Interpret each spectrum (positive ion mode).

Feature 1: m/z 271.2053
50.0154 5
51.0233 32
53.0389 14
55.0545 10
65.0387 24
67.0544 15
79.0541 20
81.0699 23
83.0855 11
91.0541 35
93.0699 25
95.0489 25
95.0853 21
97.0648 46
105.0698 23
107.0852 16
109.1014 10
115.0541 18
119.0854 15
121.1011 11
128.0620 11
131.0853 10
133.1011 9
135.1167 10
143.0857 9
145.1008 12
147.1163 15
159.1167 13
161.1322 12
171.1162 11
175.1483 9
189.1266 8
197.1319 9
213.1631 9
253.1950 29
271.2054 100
Composition C19H27O+; not identified further. Likely class: Steroids and steroid derivatives. (p = 1.00). Eluted at 8.3 min.
Peak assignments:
- 271.2054 C19H27O+ (precursor)
- 253.1950 C19H25+ (H2O lost)
- 213.1631 C16H21+ (C3H6O lost)
- 197.1319 C15H17+ (C4H10O lost)
- 189.1266 C13H17O+ (C6H10 lost)
- 175.1483 C13H19+ (C6H8O lost)
- 171.1162 C13H15+
- 161.1322 C12H17+
- 159.1167 C12H15+
- 147.1163 C11H15+
- 145.1008 C11H13+
- 143.0857 C11H11+
- 135.1167 C10H15+
- 133.1011 C10H13+
- 131.0853 C10H11+
- 128.0620 C10H8+•
- 121.1011 C9H13+
- 119.0854 C9H11+
- 115.0541 C9H7+
- 109.1014 C8H13+
- 107.0852 C8H11+
- 105.0698 C8H9+
- 97.0648 C6H9O+
- 95.0853 C7H11+
- 95.0489 C6H7O+
- 93.0699 C7H9+
- 91.0541 C7H7+
- 83.0855 C6H11+
- 81.0699 C6H9+
- 79.0541 C6H7+
- 67.0544 C5H7+
- 65.0387 C5H5+
- 55.0545 C4H7+
- 53.0389 C4H5+
- 51.0233 C4H3+
- 50.0154 C4H2+•

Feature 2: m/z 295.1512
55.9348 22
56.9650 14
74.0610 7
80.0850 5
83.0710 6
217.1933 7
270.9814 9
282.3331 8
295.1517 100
Unknown. Eluted at 8.4 min.

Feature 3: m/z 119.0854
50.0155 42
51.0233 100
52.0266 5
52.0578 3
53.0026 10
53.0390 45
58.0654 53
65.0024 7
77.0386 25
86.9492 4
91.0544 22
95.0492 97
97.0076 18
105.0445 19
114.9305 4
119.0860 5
Composition C9H11+; not identified further. (p = 0.98). Eluted at 7.3 min.
Peak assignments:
- 119.0860 C9H11+ (precursor)
- 91.0544 C7H7+ (C2H4 lost)
- 77.0386 C6H5+ (C3H6 lost)
- 53.0390 C4H5+ (C5H6 lost)
- 51.0233 C4H3+ (C5H8 lost)
- 50.0155 C4H2+•

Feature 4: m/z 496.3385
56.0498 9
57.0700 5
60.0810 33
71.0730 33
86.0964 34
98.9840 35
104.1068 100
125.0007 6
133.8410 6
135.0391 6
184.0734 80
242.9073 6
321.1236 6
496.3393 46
Lipid: LPC 16:0 (C24H50NO7P, [M+H]+). Eluted at 7.9 min.
Peak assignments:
- 496.3393 C24H51NO7P+ (precursor)
- 184.0734 C5H15NO4P+
- 125.0007 C2H6O4P+
- 104.1068 C5H14NO+
- 98.9840 H4O4P+
- 86.0964 C5H12N+
- 60.0810 C3H10N+
- 57.0700 C4H9+
- 56.0498 C3H6N+

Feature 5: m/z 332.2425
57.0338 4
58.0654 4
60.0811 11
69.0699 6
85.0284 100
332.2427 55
Lipid: CAR 10:0;O (C17H33NO5, [M+H]+). The places of the oxygens and of any double bond are not determined. Eluted at 8.3 min.
Peak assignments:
- 332.2427 C17H34NO5+ (precursor)
- 85.0284 C4H5O2+
- 69.0699 C5H9+
- 60.0811 C3H10N+
- 57.0338 C3H5O+

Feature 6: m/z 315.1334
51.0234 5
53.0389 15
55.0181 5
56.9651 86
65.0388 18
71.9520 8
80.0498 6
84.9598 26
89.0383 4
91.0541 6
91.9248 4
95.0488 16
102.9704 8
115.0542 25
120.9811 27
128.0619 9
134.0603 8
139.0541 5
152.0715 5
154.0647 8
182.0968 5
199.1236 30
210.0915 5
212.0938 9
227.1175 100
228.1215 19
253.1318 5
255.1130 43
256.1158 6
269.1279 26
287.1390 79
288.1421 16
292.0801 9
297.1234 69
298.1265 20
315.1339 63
Composition C17H19N2O4+; not identified further. (p = 0.94). Eluted at 7.7 min.
Peak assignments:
- 315.1339 C17H19N2O4+ (precursor)
- 297.1234 C17H17N2O3+ (H2O lost)
- 287.1390 C16H19N2O3+ (CO lost)
- 269.1279 C16H17N2O2+ (CH2O2 lost)
- 255.1130 C15H15N2O2+ (C2H4O2 lost)
- 227.1175 C14H15N2O+ (C3H4O3 lost)
- 210.0915 C14H12NO+
- 199.1236 C13H15N2+
- 182.0968 C13H12N+
- 154.0647 C11H8N+
- 139.0541 C11H7+
- 134.0603 C8H8NO+
- 115.0542 C9H7+
- 95.0488 C6H7O+
- 91.0541 C7H7+
- 89.0383 C7H5+
- 80.0498 C5H6N+
- 65.0388 C5H5+
- 55.0181 C3H3O+
- 53.0389 C4H5+
- 51.0234 C4H3+

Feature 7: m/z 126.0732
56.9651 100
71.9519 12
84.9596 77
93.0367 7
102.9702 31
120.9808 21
No confident match or formula. Eluted at 8.8 min.

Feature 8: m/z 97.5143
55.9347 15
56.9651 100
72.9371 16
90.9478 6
Unknown. Eluted at 8.3 min.

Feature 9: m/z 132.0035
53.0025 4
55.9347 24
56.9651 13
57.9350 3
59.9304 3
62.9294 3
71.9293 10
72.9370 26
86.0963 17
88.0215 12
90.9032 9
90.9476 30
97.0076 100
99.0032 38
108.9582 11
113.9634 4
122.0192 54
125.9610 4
Unassigned. Eluted at 7.3 min.

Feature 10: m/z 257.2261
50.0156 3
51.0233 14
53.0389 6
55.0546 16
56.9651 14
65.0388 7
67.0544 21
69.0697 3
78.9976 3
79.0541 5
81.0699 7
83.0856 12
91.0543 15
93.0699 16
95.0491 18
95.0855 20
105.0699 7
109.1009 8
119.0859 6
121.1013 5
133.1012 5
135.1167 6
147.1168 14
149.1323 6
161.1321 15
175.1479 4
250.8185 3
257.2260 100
Composition C19H29+; not identified further. Likely class: Steroids and steroid derivatives. (p = 1.00). Eluted at 8.8 min.
Possible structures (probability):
- Androstane-3,17-diol, CC12CCC3C(CCC4CC(O)CCC43C)C1CCC2O as [M+H-2H2O]+, p=20%
- CC12C=CCC1C1CC=C3CCCCC3(C)C1CC2 as [M+H]+, p=12%
- Androstenol, CC12C=CCC1C1CCC3CC(O)CCC3(C)C1CC2 as [M+H-H2O]+, p=9%
- CC12CCCC=C1CCC1C2CCC2(C)C(O)CCC12 as [M+H-H2O]+, p=6%
- CC12CCCC1C1C(O)C=C3CCCCC3(C)C1CC2 as [M+H-H2O]+, p=5%
- not listed, p=48%
Peak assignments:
- 257.2260 C19H29+ (precursor)
- 175.1479 C13H19+ (C6H10 lost)
- 161.1321 C12H17+ (C7H12 lost)
- 149.1323 C11H17+
- 147.1168 C11H15+
- 135.1167 C10H15+
- 133.1012 C10H13+
- 121.1013 C9H13+
- 119.0859 C9H11+
- 109.1009 C8H13+
- 105.0699 C8H9+
- 95.0855 C7H11+
- 93.0699 C7H9+
- 91.0543 C7H7+
- 83.0856 C6H11+
- 81.0699 C6H9+
- 79.0541 C6H7+
- 69.0697 C5H9+
- 67.0544 C5H7+
- 65.0388 C5H5+
- 55.0546 C4H7+
- 53.0389 C4H5+
- 51.0233 C4H3+
- 50.0156 C4H2+•

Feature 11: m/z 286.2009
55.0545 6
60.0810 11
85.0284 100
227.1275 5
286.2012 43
CAR 8:1, C15H27NO4, [M+H]+; acylcarnitine by its class-specific fragments. Double-bond position and branching are not determined. Eluted at 7.5 min.
Peak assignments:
- 286.2012 C15H28NO4+ (precursor)
- 227.1275 C12H19O4+ (C3H9N lost)
- 85.0284 C4H5O2+
- 60.0810 C3H10N+
- 55.0545 C4H7+

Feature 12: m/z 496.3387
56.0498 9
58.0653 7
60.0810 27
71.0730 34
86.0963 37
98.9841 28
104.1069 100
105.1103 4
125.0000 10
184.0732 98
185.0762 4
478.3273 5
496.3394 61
Lipid: LPC 16:0 (C24H50NO7P, [M+H]+). Branching and the place of the chain on the backbone are not determined. Eluted at 8.2 min.
Peak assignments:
- 496.3394 C24H51NO7P+ (precursor)
- 478.3273 C24H49NO6P+ (H2O lost)
- 184.0732 C5H15NO4P+
- 125.0000 C2H6O4P+
- 104.1069 C5H14NO+
- 98.9841 H4O4P+
- 86.0963 C5H12N+
- 60.0810 C3H10N+
- 58.0653 C3H8N+
- 56.0498 C3H6N+

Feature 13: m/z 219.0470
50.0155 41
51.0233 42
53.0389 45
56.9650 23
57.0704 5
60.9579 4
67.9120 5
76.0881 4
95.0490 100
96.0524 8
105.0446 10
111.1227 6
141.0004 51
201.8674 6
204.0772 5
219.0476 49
Composition C12H11O2S+; not identified further. Likely class: Benzene and substituted derivatives. (p = 1.00). Eluted at 8.1 min.
Peak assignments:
- 219.0476 C12H11O2S+ (precursor)
- 141.0004 C6H5O2S+ (C6H6 lost)
- 95.0490 C6H7O+
- 53.0389 C4H5+
- 51.0233 C4H3+
- 50.0155 C4H2+•

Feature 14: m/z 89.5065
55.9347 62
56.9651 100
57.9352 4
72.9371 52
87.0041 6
Unassigned. Eluted at 8.8 min.

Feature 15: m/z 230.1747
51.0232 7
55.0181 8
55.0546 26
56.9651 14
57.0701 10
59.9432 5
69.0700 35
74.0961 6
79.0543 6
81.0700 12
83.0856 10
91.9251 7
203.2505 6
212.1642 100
Ion C12H24NO3+, likely [M+H]+ of C12H23NO3; structure open. (p = 0.94). Eluted at 8.2 min.
Peak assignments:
- 212.1642 C12H22NO2+ (H2O lost)
- 83.0856 C6H11+
- 81.0700 C6H9+
- 79.0543 C6H7+
- 74.0961 C4H12N+
- 69.0700 C5H9+
- 57.0701 C4H9+
- 55.0546 C4H7+
- 55.0181 C3H3O+
- 51.0232 C4H3+

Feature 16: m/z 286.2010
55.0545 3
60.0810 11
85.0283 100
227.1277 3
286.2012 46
Composition C15H28NO4+; not identified further. Likely class: Fatty Acyls. (p = 1.00). Eluted at 8.0 min.
Peak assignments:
- 286.2012 C15H28NO4+ (precursor)
- 85.0283 C4H5O2+
- 60.0810 C3H10N+

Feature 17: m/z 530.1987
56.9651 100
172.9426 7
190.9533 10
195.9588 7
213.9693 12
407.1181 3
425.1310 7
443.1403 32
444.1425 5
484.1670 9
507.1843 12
Unassigned. Eluted at 8.3 min.

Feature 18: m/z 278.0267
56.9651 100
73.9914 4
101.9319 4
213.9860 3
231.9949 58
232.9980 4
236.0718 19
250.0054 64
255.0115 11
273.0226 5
No annotation. Eluted at 8.2 min.

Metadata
Species: Homo sapiens
MS platform: Q Exactive
Study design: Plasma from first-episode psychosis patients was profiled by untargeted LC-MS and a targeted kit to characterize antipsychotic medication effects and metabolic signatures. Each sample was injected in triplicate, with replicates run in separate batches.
Material: plasma
Clinical group: first episode psychosis
Dataset: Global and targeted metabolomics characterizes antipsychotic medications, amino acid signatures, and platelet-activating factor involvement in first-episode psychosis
